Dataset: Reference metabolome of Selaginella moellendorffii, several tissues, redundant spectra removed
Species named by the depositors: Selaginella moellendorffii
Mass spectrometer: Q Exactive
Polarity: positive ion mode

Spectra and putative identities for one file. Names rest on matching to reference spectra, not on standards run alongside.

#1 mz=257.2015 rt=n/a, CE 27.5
strong (>30%): 226.1591 [C16H20N+]
medium (5-30%): 69.0707 [C5H9+] 170.0966 [C12H12N+] 183.1045 [C13H13N+•] 184.1124 [C13H14N+]
weak (<5%): 132.0809 144.0809 158.0964 [C11H12N+] 182.0963 196.1122 197.1200 200.1434 [C14H18N+] 211.1353 214.1589 257.2019 [C17H25N2+ (precursor)]
-> Likely formula C17H24N2 ([M+H]+, ion C17H25N2+). Class: Indoles and derivatives. (p = 0.98)

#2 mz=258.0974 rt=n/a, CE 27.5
strong (>30%): 107.0496 [C7H7O+] 133.0650 [C9H9O+] 161.0598 [C10H9O2+] 195.0655 [C10H11O4+] 205.0494 [C11H9O4+]
medium (5-30%): 72.0817 177.0547 [C10H9O3+] 223.0605 [C11H11O5+]
weak (<5%): 70.0658 99.0557 159.0431 163.0391 187.0396 [C11H7O3+] 241.0714 [C11H13O6+]
-> Likely formula C11H12O6 ([M+NH4]+, ion C11H16NO6+). (p = 0.98).
Chance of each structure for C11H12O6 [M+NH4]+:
Eucomic acid, O=C(O)CC(O)(Cc1ccc(O)cc1)C(=O)O: 0.32
other: 0.68

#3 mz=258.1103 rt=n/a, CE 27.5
strong (>30%): 84.0564 104.1075 [C5H14NO+]
medium (5-30%): 86.0971 [C5H12N+] 125.0001 [C2H6O4P+] 171.0628 184.0734 [C5H15NO4P+] 240.1344 258.1103 [C8H21NO6P+ (precursor)]
weak (<5%): 60.0817 [C3H10N+] 112.0508 145.0348 155.0679 212.1401 222.1230
-> Composition C8H21NO6P+; not identified further. Class: Glycerophospholipids. (p = 0.95)

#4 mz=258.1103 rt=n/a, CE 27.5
strong (>30%): 104.1075 [C5H14NO+]
medium (5-30%): 86.0971 [C5H12N+] 125.0001 [C2H6O4P+] 171.0629 184.0735 [C5H15NO4P+] 258.1097 [C8H21NO6P+ (precursor)]
weak (<5%): 60.0816 [C3H10N+]
-> Level 2: Glycero-3-phosphocholine | C8H21NO6P | [M]+ | C[N+](C)(C)CCOP(=O)(O)OCC(O)CO A positional isomer or stereoisomer could give the same spectrum. Compound class: Lipids and lipid-like molecules / Glycerophospholipids.

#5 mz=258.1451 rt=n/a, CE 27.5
strong (>30%): 84.0563 [C3H6N3+] 84.0815 [C5H10N+] 129.1024 [C6H13N2O+] 240.1343 [C11H18N3O3+] 258.1458 [C11H20N3O4+ (precursor)]
medium (5-30%): 84.0452 [C4H6NO+] 88.0400 [C3H6NO2+] 104.1076 [C5H14NO+] 130.0500 [C5H8NO3+] 158.0558 [C5H8N3O3+] 176.1181 [C10H14N3+] 222.1236 [C11H16N3O2+]
weak (<5%): 70.0297 [C3H4NO+] 72.0816 125.0002 131.0185 148.0875 163.0762 176.0819 [C9H10N3O+] 194.1294 214.0555 234.9909
-> Likely formula C11H19N3O4 ([M+H]+, ion C11H20N3O4+). Class: Carboxylic acids and derivatives. (p = 0.84)

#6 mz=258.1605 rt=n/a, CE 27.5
strong (>30%): 128.1185 [C6H14N3+] 129.1024 [C6H13N2O+] 131.0494 [C9H7O+] 201.1388 [C13H17N2+] 258.1602 [C15H20N3O+ (precursor)]
medium (5-30%): 72.0816 [C4H10N+] 144.0809 [C10H10N+] 202.1229 [C13H16NO+]
weak (<5%): 103.0544 [C8H7+] 162.0909 163.0388
-> Formula C15H19N3O ([M+H]+), rings plus double bonds: 8. No structure assigned.

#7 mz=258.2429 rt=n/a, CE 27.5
strong (>30%): 230.2480 [C14H32NO+] 240.2321 [C15H30NO+] 258.2429 [C15H32NO2+ (precursor)]
medium (5-30%): 57.0709 [C4H9+] 62.0610 [C2H8NO+] 71.0864 [C5H11+] 72.0452 [C3H6NO+] 212.2377 [C14H30N+]
weak (<5%): 58.0661 [C3H8N+] 85.1017 [C6H13+]
-> Likely formula C15H31NO2 ([M+H]+, ion C15H32NO2+). Class: Carboxylic acids and derivatives. (p = 0.93).
Chance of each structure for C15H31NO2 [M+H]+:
CCCCCCCCCCCCN(C=O)CCO (in silico): 0.20
other: 0.80

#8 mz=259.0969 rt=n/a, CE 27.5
strong (>30%): 97.0654 [C6H9O+] 163.0390 [C9H7O3+] 215.0704 [C13H11O3+]
medium (5-30%): 69.0707 [C5H9+] 79.0550 [C6H7+] 135.0443 [C8H7O2+] 145.0286 [C9H5O2+] 161.0235 [C9H5O3+] 173.0235 259.0951 [C15H15O4+ (precursor)]
weak (<5%): 55.0188 67.0551 81.0707 95.0862 105.0702 106.0736 117.0340
-> Composition C15H15O4+; not identified further. (p = 0.99)

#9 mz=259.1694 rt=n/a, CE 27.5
strong (>30%): 57.0709 [C4H9+] 203.1067 [C13H15O2+] 259.1693 [C17H23O2+ (precursor)]
medium (5-30%): 188.0831 [C12H12O2+•]
weak (<5%): 66.0396 71.0776 95.0868 115.0772 161.0961 [C11H13O+] 164.2116 175.1123 [C12H15O+]
-> Composition C17H23O2+; not identified further. (p = 0.99)

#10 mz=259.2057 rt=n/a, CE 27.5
strong (>30%): 119.0857 [C9H11+] 145.1012 [C11H13+] 161.1325 [C12H17+] 175.1480 [C13H19+] 259.2057 [C18H27O+ (precursor)]
medium (5-30%): 69.0707 [C5H9+] 71.0500 [C4H7O+] 85.0656 [C5H9O+] 95.0860 [C7H11+] 105.0703 [C8H9+] 107.0860 [C8H11+] 109.1015 [C8H13+] 111.0808 [C7H11O+] 123.1169 [C9H15+] 133.1012 [C10H13+] 135.0802 [C9H11O+] 147.1168 [C11H15+] 159.1166 [C12H15+] 171.1165 [C13H15+] 185.1329 [C14H17+] 201.1635 [C15H21+] 241.1948 [C18H25+]
-> Composition C18H27O+; not identified further. Class: Prenol lipids. (p = 1.00)

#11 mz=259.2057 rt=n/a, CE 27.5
strong (>30%): 105.0704 [C8H9+] 161.1324 [C12H17+] 175.1478 [C13H19+] 241.1953 [C18H25+] 259.2060 [C18H27O+ (precursor)]
medium (5-30%): 67.0550 [C5H7+] 69.0707 [C5H9+] 81.0706 [C6H9+] 91.0549 [C7H7+] 93.0703 [C7H9+] 95.0861 [C7H11+] 117.0701 [C9H9+] 119.0857 [C9H11+] 131.0857 [C10H11+] 133.1013 [C10H13+] 135.1170 [C10H15+] 143.0859 [C11H11+] 145.1016 [C11H13+] 147.1176 [C11H15+] 157.1014 [C12H13+] 171.1168 [C13H15+] 173.1328 [C13H17+]
-> Composition C18H27O+; not identified further. Class: Fatty Acyls. (p = 1.00)

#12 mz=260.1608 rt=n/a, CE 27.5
strong (>30%): 84.0564 [C3H6N3+] 260.1606 [C11H22N3O4+ (precursor)]
medium (5-30%): 224.1394 [C11H18N3O2+] 242.1499 [C11H20N3O3+]
-> Likely formula C11H21N3O4 ([M+H]+, ion C11H22N3O4+). (p = 0.91).
Chance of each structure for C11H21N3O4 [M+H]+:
CC(O)(CO)CCCC(C(=O)O)C1CNC(=N)N1 (in silico): 0.10
CCCCNC1=NCC2C(O)C(O)C(O)C(O)N12: 0.05
CC(C)(O)CC(O)CC(C(=O)O)C1CNC(=N)N1 (in silico): 0.04
other: 0.81

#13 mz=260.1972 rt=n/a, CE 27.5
strong (>30%): 84.0815 [C5H10N+]
medium (5-30%): 72.0816 84.0564 86.0971 [C5H12N+] 129.1024 [C6H13N2O+] 130.0865 [C6H12NO2+] 143.1182 147.1129 [C6H15N2O2+] 242.1501 243.1702 [C12H23N2O3+] 260.1978 [C12H26N3O3+ (precursor)]
weak (<5%): 101.1077 [C5H13N2+] 171.1129 224.1396
-> Level 3: C12H25N3O3 | [M+H]+ | H-Lys-Leu-OH or isomer | CC(C)CC(NC(=O)C(N)CCCCN)C(=O)O. Class: Organic acids and derivatives > Carboxylic acids and derivatives.

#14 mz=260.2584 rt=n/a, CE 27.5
strong (>30%): 212.2375 [C14H30N+] 260.2585 [C15H34NO2+ (precursor)]
medium (5-30%): 58.0661 [C3H8N+] 88.0764 [C4H10NO+] 92.0712 [C3H10NO2+]
weak (<5%): 56.0505 [C3H6N+] 57.0709 [C4H9+] 71.0864 [C5H11+] 74.0609 85.1019 242.2476 [C15H32NO+]
-> Composition C15H34NO2+; not identified further. (p = 1.00).
Chance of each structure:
N-(2-hydroxyethyl)-N-methyldodecan-1-amine oxide, CCCCCCCCCCCC[N+](C)([O-])CCO as [M+H]+: 0.25
dodecyl-bis(hydroxymethyl)-methylazanium, CCCCCCCCCCCC[N+](C)(CO)CO as [M]+: 0.17
other: 0.58

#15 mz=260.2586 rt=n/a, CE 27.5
strong (>30%): 212.2373 [C14H30N+] 260.2583 [C15H34NO2+ (precursor)]
medium (5-30%): 58.0660 [C3H8N+] 88.0763 [C4H10NO+] 92.0712 [C3H10NO2+]
weak (<5%): 56.0504 [C3H6N+] 57.0709 [C4H9+] 71.0863 [C5H11+] 74.0607 242.2480 [C15H32NO+]
-> Composition C15H34NO2+; not identified further. (p = 1.00).
Chance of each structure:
N-(2-hydroxyethyl)-N-methyldodecan-1-amine oxide, CCCCCCCCCCCC[N+](C)([O-])CCO as [M+H]+: 0.25
dodecyl-bis(hydroxymethyl)-methylazanium, CCCCCCCCCCCC[N+](C)(CO)CO as [M]+: 0.17
other: 0.58

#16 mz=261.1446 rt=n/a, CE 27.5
strong (>30%): 84.0451 [C4H6NO+] 86.0971 [C5H12N+] 132.1021 [C6H14NO2+] 197.1286 [C10H17N2O2+] 243.1339 [C11H19N2O4+]
medium (5-30%): 102.0555 [C4H8NO2+] 129.0659 [C5H9N2O2+] 141.0658 [C6H9N2O2+] 158.1178 [C8H16NO2+] 225.1232 [C11H17N2O3+]
weak (<5%): 56.0504 72.0815 98.0607 115.0869 140.1070 175.1443
-> Likely formula C11H20N2O5 ([M+H]+, ion C11H21N2O5+). Class: Carboxylic acids and derivatives. (p = 0.97).
Chance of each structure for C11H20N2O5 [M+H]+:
glutamylisoleucine, CCC(C)C(NC(=O)C(N)CCC(=O)O)C(=O)O: 0.43
Glu-Leu, CC(C)CC(NC(=O)C(N)CCC(=O)O)C(=O)O: 0.03
gamma-Glu-Ile, CCC(C)C(NC(=O)CCC(N)C(=O)O)C(=O)O: 0.03
other: 0.51

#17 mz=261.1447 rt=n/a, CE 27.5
strong (>30%): 84.0451 [C4H6NO+] 86.0971 [C5H12N+] 132.1022 [C6H14NO2+]
medium (5-30%): 69.0707 130.0500 [C5H8NO3+] 198.1126 [C10H16NO3+] 244.1180 [C11H18NO5+] 261.1436 [C11H21N2O5+ (precursor)]
weak (<5%): 102.0556 [C4H8NO2+] 116.1073 170.1175 [C9H16NO2+]
-> C11H20N2O5, seen as [M+H]+. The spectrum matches gamma-Glutamylleucine, CC(C)CC(NC(=O)CCC(N)C(=O)O)C(=O)O (MSI level 2). Regioisomers cannot be ruled out by MS2. (Organic acids and derivatives > Carboxylic acids and derivatives)

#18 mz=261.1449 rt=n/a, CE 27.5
strong (>30%): 84.0451 [C4H6NO+] 86.0971 [C5H12N+] 132.1021 [C6H14NO2+]
medium (5-30%): 130.0501 [C5H8NO3+] 142.0501 [C6H8NO3+] 198.1126 [C10H16NO3+] 244.1181 [C11H18NO5+] 261.1448 [C11H21N2O5+ (precursor)]
weak (<5%): 86.0608 [C4H8NO+] 169.0860 [C9H13O3+]
-> Level 2: gamma-Glutamylleucine | C11H20N2O5 | [M+H]+ | CC(C)CC(NC(=O)CCC(N)C(=O)O)C(=O)O Stereochemistry is not determined. Belongs to Organic acids and derivatives > Carboxylic acids and derivatives.

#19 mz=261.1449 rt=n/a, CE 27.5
strong (>30%): 261.1436 [C11H21N2O5+ (precursor)]
medium (5-30%): 70.0660 [C4H8N+] 84.0815 [C5H10N+] 86.0971 [C5H12N+] 111.0557 [C5H7N2O+] 116.0710 [C5H10NO2+] 146.0813 [C6H12NO3+] 158.0811 [C7H12NO3+] 166.0863 [C9H12NO2+] 184.0969 [C9H14NO3+] 202.1074 [C9H16NO4+] 243.1335 [C11H19N2O4+]
weak (<5%): 72.0816 [C4H10N+] 85.0847 98.0606 [C5H8NO+] 98.9757 126.0913 [C7H12NO+] 128.0706 [C6H10NO2+] 129.1020 [C6H13N2O+] 130.0501 [C5H8NO3+] 130.0866 [C6H12NO2+] 148.0763 [C9H10NO+]
-> Best ion formula, uncertain: C11H21N2O5+. (p = 0.88)

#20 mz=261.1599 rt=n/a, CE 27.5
strong (>30%): 261.1600 [C15H21N2O2+ (precursor)]
medium (5-30%): 70.0660 [C4H8N+] 84.0451 [C4H6NO+] 86.0971 [C5H12N+] 116.1073 [C6H14NO+] 132.1021 [C6H14NO2+] 218.1417 [C13H18N2O+•]
weak (<5%): 98.0970 [C6H12N+] 120.0810 [C8H10N+] 121.0891 [C8H11N+•] 122.0967 [C8H12N+] 130.0500 147.0439 [C9H7O2+] 160.1124 [C11H14N+] 174.0916 [C11H12NO+] 189.1151 198.1126 200.1069 [C13H14NO+] 203.1183 [C12H15N2O+] 217.1698 [C14H21N2+] 218.1181 [C13H16NO2+] 244.1182
-> Likely formula C15H20N2O2 ([M+H]+, ion C15H21N2O2+). (p = 0.72)

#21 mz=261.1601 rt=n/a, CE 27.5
strong (>30%): 261.1598 [C15H21N2O2+ (precursor)]
medium (5-30%): 144.0808 [C10H10N+] 170.0963 [C12H12N+] 186.1280 [C13H16N+] 204.1019 [C12H14NO2+]
weak (<5%): 70.0658 [C4H8N+] 87.0921 [C4H11N2+] 130.0655 [C9H8N+] 145.0889 158.0967 [C11H12N+] 160.1121 [C11H14N+] 171.1039 [C12H13N+•] 174.1273 [C12H16N+] 184.1120 [C13H14N+] 189.0782 [C11H11NO2+•] 198.0920 [C13H12NO+] 201.1394 [C13H17N2+] 202.1467 [C13H18N2+•] 212.1071 [C14H14NO+] 216.1021 [C13H14NO2+] 217.1707 [C14H21N2+] 230.1179 [C14H16NO2+]
-> Likely formula C15H20N2O2 ([M+H]+, ion C15H21N2O2+). (p = 0.96)

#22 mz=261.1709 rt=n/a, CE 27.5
strong (>30%): 114.1029 [C5H12N3+] 131.0493 [C9H7O+] 261.1711 [C14H21N4O+ (precursor)]
medium (5-30%): 72.0816 [C4H10N+] 103.0546 [C8H7+] 115.0870 [C5H11N2O+] 201.1388 [C13H17N2+] 202.1227 [C13H16NO+] 244.1444 [C14H18N3O+]
weak (<5%): 89.1078 97.0766
-> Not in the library, but it fragments like Coumaroyl agmatine (NC(N)=NCCCCNC(=O)C=Cc1ccc(O)cc1) offset by -15.9949 = -O. (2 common, 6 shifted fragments) Formula C14H20N4O, [M+H]+. Probably one oxygen fewer (a deoxy form); the site is not known. The scaffold is a hypothesis.

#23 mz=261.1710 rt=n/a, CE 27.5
strong (>30%): 114.1030 [C5H12N3+] 131.0493 [C9H7O+] 202.1227 [C13H16NO+] 261.1711 [C14H21N4O+ (precursor)]
medium (5-30%): 72.0816 [C4H10N+] 103.0548 [C8H7+] 115.0869 [C5H11N2O+] 201.1387 [C13H17N2+] 244.1445 [C14H18N3O+]
-> Likely formula C14H20N4O ([M+H]+, ion C14H21N4O+). Class: Cinnamic acids and derivatives. (p = 0.98).
Chance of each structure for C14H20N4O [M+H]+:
N-[4-(diaminomethylideneamino)butyl]-3-phenylprop-2-enamide, N=C(N)NCCCCNC(=O)C=Cc1ccccc1 (in silico): 0.23
other: 0.77

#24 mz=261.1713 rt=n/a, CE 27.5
strong (>30%): 114.1029 [C5H12N3+] 131.0494 [C9H7O+] 202.1228 [C13H16NO+] 261.1711 [C14H21N4O+ (precursor)]
medium (5-30%): 72.0816 [C4H10N+] 103.0548 [C8H7+] 115.0869 [C5H11N2O+] 201.1389 [C13H17N2+] 244.1448 [C14H18N3O+]
-> Likely formula C14H20N4O ([M+H]+, ion C14H21N4O+). Class: Cinnamic acids and derivatives. (p = 0.98).
Chance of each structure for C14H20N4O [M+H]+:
N-[4-(diaminomethylideneamino)butyl]-3-phenylprop-2-enamide, N=C(N)NCCCCNC(=O)C=Cc1ccccc1 (in silico): 0.23
other: 0.77

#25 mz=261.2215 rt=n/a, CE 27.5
strong (>30%): 67.0552 [C5H7+] 79.0550 [C6H7+] 81.0707 [C6H9+] 93.0705 [C7H9+] 95.0862 [C7H11+] 107.0861 [C8H11+] 121.1015 [C9H13+] 135.1169 [C10H15+] 243.2108 [C18H27+] 261.2215 [C18H29O+ (precursor)]
medium (5-30%): 91.0548 [C7H7+] 105.0706 [C8H9+] 109.1017 [C8H13+] 119.0861 [C9H11+] 131.0857 [C10H11+] 133.1014 [C10H13+] 145.1011 [C11H13+] 149.1327 [C11H17+] 159.1166 [C12H15+] 161.1327 [C12H17+] 163.1481 [C12H19+] 173.1327 [C13H17+]
-> Composition C18H29O+; not identified further. (p = 1.00)
